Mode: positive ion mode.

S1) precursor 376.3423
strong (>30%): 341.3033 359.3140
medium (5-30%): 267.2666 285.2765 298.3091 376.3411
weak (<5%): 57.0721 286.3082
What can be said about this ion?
C21H46NO4+; most likely C21H42O4 as [M+NH4]+. No structure assigned. Likely class: Glycerolipids. Estimated probability 1.00. RT = 223 s

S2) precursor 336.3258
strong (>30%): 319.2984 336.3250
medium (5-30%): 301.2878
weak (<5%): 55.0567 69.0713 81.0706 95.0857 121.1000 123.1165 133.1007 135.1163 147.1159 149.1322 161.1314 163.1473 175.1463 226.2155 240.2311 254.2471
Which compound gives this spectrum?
Best ion formula, uncertain: C22H42NO+. Estimated probability 0.86. RT = 234 s

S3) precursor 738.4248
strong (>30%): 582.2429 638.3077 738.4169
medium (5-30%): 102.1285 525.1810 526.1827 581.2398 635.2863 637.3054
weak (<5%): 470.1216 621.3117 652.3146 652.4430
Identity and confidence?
Unassigned. RT = 161 s

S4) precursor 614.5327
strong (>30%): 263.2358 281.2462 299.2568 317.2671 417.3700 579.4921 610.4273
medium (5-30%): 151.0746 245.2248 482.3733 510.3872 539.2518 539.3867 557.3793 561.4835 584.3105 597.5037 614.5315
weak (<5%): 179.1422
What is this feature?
Ion formula C36H72NO6+; adduct and structure open. Estimated probability 0.95. RT = 177 s

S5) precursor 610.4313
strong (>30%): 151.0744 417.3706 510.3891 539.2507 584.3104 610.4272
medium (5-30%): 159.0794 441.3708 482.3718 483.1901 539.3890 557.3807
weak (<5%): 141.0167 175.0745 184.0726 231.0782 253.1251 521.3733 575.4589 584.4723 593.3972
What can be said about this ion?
C34H60NO8+; most likely C34H56O8 as [M+NH4]+. No structure assigned. Likely class: Prenol lipids. Estimated probability 0.96. RT = 176 s.
Structure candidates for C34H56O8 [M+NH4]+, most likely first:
0.12 Cc1c(OC2OC(C(=O)O)C(O)C(O)C2O)cc2c(c1C)OC(C)(CCCC(C)CCCC(C)CCCC(C)C)CC2 (in silico)
0.88 something else

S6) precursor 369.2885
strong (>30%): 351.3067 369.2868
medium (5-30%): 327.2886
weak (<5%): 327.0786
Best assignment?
No annotation. RT = 192 s

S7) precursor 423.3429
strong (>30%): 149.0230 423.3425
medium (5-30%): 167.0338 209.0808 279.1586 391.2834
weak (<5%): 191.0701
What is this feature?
No confident match or formula. RT = 221 s

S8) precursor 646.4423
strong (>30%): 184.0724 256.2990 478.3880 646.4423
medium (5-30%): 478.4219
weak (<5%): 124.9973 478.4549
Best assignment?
Lipid: PC 26:2 (C34H64NO8P, [M+H]+). RT = 231 s

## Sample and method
Organism or sample type: Homo sapiens
Material: plasma
Study: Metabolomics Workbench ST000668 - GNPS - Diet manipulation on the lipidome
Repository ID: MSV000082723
